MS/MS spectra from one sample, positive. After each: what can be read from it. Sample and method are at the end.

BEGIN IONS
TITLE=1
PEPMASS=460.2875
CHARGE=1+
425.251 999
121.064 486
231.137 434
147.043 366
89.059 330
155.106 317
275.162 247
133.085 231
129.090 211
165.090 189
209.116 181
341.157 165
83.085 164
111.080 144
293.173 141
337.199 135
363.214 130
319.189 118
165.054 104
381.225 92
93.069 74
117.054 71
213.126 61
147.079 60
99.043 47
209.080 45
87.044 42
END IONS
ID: Ion C23H42NO8+, likely [M+NH4]+ of C23H38O8; structure open. Likely class: Organooxygen compounds. Elutes at 7.6 min.
Peak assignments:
83.085 C6H11+
87.044 C4H7O2+
89.059 C4H9O2+
93.069 C7H9+
99.043 C5H7O2+
111.080 C7H11O+
117.054 C5H9O3+
121.064 C8H9O+
129.090 C7H13O2+
133.085 C6H13O3+
147.043 C9H7O2+
147.079 C10H11O+
155.106 C9H15O2+
165.054 C9H9O3+
165.090 C10H13O2+
209.080 C11H13O4+
209.116 C12H17O3+
213.126 C15H17O+
231.137 C15H19O2+
363.214 C21H31O5+ (loss of C2H11NO3)
381.225 C21H33O6+ (loss of C2H9NO2)
425.251 C23H37O7+ (loss of H2O + NH3)

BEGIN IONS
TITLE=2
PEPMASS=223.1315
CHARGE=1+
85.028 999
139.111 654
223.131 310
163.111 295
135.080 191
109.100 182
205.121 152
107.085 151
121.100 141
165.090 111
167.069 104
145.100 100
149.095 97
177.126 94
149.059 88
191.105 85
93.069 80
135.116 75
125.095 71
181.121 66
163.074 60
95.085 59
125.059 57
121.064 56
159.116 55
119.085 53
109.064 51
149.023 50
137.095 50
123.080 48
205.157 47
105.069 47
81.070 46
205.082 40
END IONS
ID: Composition C13H19O3+; not identified further. Elutes at 7.6 min.
Peak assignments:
81.070 C6H9+
85.028 C4H5O2+
93.069 C7H9+
95.085 C7H11+
105.069 C8H9+
107.085 C8H11+
109.064 C7H9O+
109.100 C8H13+
119.085 C9H11+
121.064 C8H9O+
121.100 C9H13+
123.080 C8H11O+
125.059 C7H9O2+ (loss of C6H10O)
125.095 C8H13O+ (loss of C5H6O2)
135.080 C9H11O+ (loss of C4H8O2)
135.116 C10H15+ (loss of C3H4O3)
137.095 C9H13O+ (loss of C4H6O2)
139.111 C9H15O+ (loss of C4H4O2)
145.100 C11H13+ (loss of C2H6O3)
149.059 C9H9O2+ (loss of C4H10O)
149.095 C10H13O+ (loss of C3H6O2)
159.116 C12H15+ (loss of CH2O2 + H2O)
163.074 C10H11O2+ (loss of C3H8O)
163.111 C11H15O+ (loss of C2H4O2)
165.090 C10H13O2+ (loss of C3H6O)
167.069 C9H11O3+ (loss of C4H8)
177.126 C12H17O+ (loss of CH2O2)
181.121 C11H17O2+ (loss of C2H2O)
191.105 C12H15O2+ (loss of CH4O)
205.121 C13H17O2+ (loss of H2O)
223.131 C13H19O3+ (precursor)

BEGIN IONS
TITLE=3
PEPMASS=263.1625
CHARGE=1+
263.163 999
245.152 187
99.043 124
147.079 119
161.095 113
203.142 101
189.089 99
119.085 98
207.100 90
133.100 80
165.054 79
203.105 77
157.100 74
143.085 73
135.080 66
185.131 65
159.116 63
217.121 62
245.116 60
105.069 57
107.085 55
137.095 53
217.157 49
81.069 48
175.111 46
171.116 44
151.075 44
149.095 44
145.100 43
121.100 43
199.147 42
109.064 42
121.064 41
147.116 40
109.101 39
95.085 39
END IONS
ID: Composition C16H23O3+; not identified further. Elutes at 7.6 min.
Peak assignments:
81.069 C6H9+
95.085 C7H11+
99.043 C5H7O2+
105.069 C8H9+
107.085 C8H11+
109.064 C7H9O+
109.101 C8H13+
119.085 C9H11+
121.064 C8H9O+
121.100 C9H13+
133.100 C10H13+
135.080 C9H11O+
137.095 C9H13O+
143.085 C11H11+
145.100 C11H13+
147.079 C10H11O+
147.116 C11H15+
149.095 C10H13O+
151.075 C9H11O2+
157.100 C12H13+
159.116 C12H15+
161.095 C11H13O+
165.054 C9H9O3+ (loss of C7H14)
171.116 C13H15+ (loss of C3H8O3)
175.111 C12H15O+ (loss of C4H8O2)
185.131 C14H17+ (loss of C2H6O3)
189.089 C12H13O2+ (loss of C4H10O)
199.147 C15H19+ (loss of CH2O2 + H2O)
203.105 C13H15O2+ (loss of C3H8O)
203.142 C14H19O+ (loss of C2H4O2)
207.100 C12H15O3+ (loss of C4H8)
217.121 C14H17O2+ (loss of C2H6O)
217.157 C15H21O+ (loss of CH2O2)
245.152 C16H21O2+ (loss of H2O)
263.163 C16H23O3+ (precursor)

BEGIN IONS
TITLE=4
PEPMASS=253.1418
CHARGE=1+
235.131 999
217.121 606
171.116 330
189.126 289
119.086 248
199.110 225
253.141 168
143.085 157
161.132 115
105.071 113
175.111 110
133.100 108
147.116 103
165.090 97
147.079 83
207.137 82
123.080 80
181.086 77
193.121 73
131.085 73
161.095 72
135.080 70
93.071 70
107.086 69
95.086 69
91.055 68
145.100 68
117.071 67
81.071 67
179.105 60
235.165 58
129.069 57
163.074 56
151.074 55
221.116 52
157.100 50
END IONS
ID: Ion C14H21O4+, likely [M+H]+ of C14H20O4; structure open. Elutes at 7.7 min.
Peak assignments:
123.080 C8H11O+
129.069 C10H9+
131.085 C10H11+
133.100 C10H13+
135.080 C9H11O+
143.085 C11H11+
145.100 C11H13+
147.079 C10H11O+
147.116 C11H15+
151.074 C9H11O2+
157.100 C12H13+ (loss of C2H8O4)
161.095 C11H13O+ (loss of C3H8O3)
161.132 C12H17+ (loss of C2H4O4)
163.074 C10H11O2+ (loss of C4H10O2)
165.090 C10H13O2+ (loss of C4H8O2)
171.116 C13H15+ (loss of CH6O4)
175.111 C12H15O+ (loss of C2H6O3)
179.105 C11H15O2+ (loss of C3H6O2)
181.086 C10H13O3+ (loss of C4H8O)
189.126 C13H17O+ (loss of CH2O2 + H2O)
193.121 C12H17O2+ (loss of C2H4O2)
199.110 C14H15O+ (loss of 3 H2O)
207.137 C13H19O2+ (loss of CH2O2)
217.121 C14H17O2+ (loss of 2 H2O)
221.116 C13H17O3+ (loss of CH4O)
235.131 C14H19O3+ (loss of H2O)
253.141 C14H21O4+ (precursor)

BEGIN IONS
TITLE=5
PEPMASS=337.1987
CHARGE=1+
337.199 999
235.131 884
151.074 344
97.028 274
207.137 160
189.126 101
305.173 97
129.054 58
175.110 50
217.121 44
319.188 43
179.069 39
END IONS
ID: Ion C19H29O5+, likely [M+H]+ of C19H28O5; structure open. Elutes at 7.7 min.
Peak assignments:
97.028 C5H5O2+
129.054 C6H9O3+
151.074 C9H11O2+
175.110 C12H15O+
179.069 C10H11O3+
189.126 C13H17O+
207.137 C13H19O2+
217.121 C14H17O2+
235.131 C14H19O3+
305.173 C18H25O4+ (loss of CH4O)
319.188 C19H27O4+ (loss of H2O)
337.199 C19H29O5+ (precursor)

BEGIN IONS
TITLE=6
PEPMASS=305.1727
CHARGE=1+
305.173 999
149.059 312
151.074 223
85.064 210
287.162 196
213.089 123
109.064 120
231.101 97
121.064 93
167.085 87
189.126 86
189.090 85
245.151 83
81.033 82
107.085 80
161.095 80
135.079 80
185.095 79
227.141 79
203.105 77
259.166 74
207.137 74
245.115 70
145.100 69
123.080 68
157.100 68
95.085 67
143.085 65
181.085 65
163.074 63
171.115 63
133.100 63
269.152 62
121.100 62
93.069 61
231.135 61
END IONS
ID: Composition C18H25O4+; not identified further. Elutes at 7.7 min.
Peak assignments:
81.033 C5H5O+
85.064 C5H9O+
93.069 C7H9+
95.085 C7H11+
107.085 C8H11+
109.064 C7H9O+
121.064 C8H9O+
121.100 C9H13+
123.080 C8H11O+
133.100 C10H13+
135.079 C9H11O+
143.085 C11H11+
145.100 C11H13+
149.059 C9H9O2+
151.074 C9H11O2+
157.100 C12H13+
161.095 C11H13O+
163.074 C10H11O2+
167.085 C13H11+
171.115 C13H15+
181.085 C10H13O3+
185.095 C13H13O+
189.090 C12H13O2+
189.126 C13H17O+
203.105 C13H15O2+
207.137 C13H19O2+ (loss of C5H6O2)
227.141 C16H19O+ (loss of C2H6O3)
231.101 C14H15O3+ (loss of C4H10O)
245.115 C15H17O3+ (loss of C3H8O)
245.151 C16H21O2+ (loss of C2H4O2)
269.152 C18H21O2+ (loss of 2 H2O)
287.162 C18H23O3+ (loss of H2O)
305.173 C18H25O4+ (precursor)

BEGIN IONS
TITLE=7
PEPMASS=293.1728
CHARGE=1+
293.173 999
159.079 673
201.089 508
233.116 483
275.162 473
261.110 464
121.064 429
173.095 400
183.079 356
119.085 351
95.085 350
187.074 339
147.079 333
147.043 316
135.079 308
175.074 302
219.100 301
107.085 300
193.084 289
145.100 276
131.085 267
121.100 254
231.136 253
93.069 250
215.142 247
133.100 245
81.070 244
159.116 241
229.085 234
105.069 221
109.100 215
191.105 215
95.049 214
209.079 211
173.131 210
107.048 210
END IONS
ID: Composition C17H25O4+; not identified further. Elutes at 7.7 min.
Peak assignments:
81.070 C6H9+
93.069 C7H9+
95.049 C6H7O+
95.085 C7H11+
105.069 C8H9+
107.048 C7H7O+
107.085 C8H11+
109.100 C8H13+
119.085 C9H11+
121.064 C8H9O+
121.100 C9H13+
131.085 C10H11+
133.100 C10H13+
135.079 C9H11O+
145.100 C11H13+
147.043 C9H7O2+
147.079 C10H11O+
159.079 C11H11O+
159.116 C12H15+
173.095 C12H13O+
173.131 C13H17+
175.074 C11H11O2+
191.105 C12H15O2+
193.084 C11H13O3+
209.079 C11H13O4+ (loss of C6H12)
215.142 C15H19O+ (loss of C2H6O3)
219.100 C13H15O3+ (loss of C4H10O)
231.136 C15H19O2+ (loss of C2H6O2)
233.116 C14H17O3+ (loss of C3H8O)
275.162 C17H23O3+ (loss of H2O)
293.173 C17H25O4+ (precursor)

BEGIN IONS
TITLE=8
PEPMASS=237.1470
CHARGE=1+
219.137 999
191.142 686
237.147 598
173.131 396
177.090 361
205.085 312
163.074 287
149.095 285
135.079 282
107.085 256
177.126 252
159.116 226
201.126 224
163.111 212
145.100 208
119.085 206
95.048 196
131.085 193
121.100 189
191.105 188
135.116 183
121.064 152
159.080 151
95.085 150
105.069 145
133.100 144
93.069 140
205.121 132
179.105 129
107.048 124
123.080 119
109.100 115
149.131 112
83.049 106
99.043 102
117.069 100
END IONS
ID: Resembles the [M+H]+ spectrum of Damsin (C=C1C(=O)OC2C1CCC(C)C1CCC(=O)C12C, m/z 249.1485); the precursor differs by -C. That gives C14H20O3 ([M+H]+). The scaffold is a hypothesis. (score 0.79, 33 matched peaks). Elutes at 7.7 min.
Peak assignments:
93.069 C7H9+
95.085 C7H11+
105.069 C8H9+
107.085 C8H11+
109.100 C8H13+
117.069 C9H9+
119.085 C9H11+
121.064 C8H9O+
121.100 C9H13+
123.080 C8H11O+
131.085 C10H11+
133.100 C10H13+
135.079 C9H11O+
135.116 C10H15+
145.100 C11H13+ (loss of C3H8O3)
149.095 C10H13O+ (loss of C4H8O2)
149.131 C11H17+ (loss of C3H4O3)
159.080 C11H11O+ (loss of C3H10O2)
159.116 C12H15+ (loss of C2H6O3)
163.074 C10H11O2+ (loss of C4H10O)
163.111 C11H15O+ (loss of C3H6O2)
173.131 C13H17+ (loss of CH2O2 + H2O)
177.090 C11H13O2+ (loss of C3H8O)
177.126 C12H17O+ (loss of C2H4O2)
179.105 C11H15O2+ (loss of C3H6O)
191.105 C12H15O2+ (loss of C2H6O)
191.142 C13H19O+ (loss of CH2O2)
201.126 C14H17O+ (loss of 2 H2O)
219.137 C14H19O2+ (loss of H2O)
237.147 C14H21O3+ (precursor)

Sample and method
Source given for the study: environmental samples
Mass spectrometer: Q Exactive
Study design: Non-targeted LC-MS/MS of seawater dissolved organic matter and sea spray aerosol from a mesocosm experiment with induced phytoplankton blooms. Samples come from three blooms and replicate mesocosm tanks (MART A, B, C), with filter, PPL and methanol blanks.
Bloom: 3
Material: seawater dissolved organic matter
Setting: BEAST 2018 mesocosm experiment
Extract: PPL solid-phase extraction
Dataset: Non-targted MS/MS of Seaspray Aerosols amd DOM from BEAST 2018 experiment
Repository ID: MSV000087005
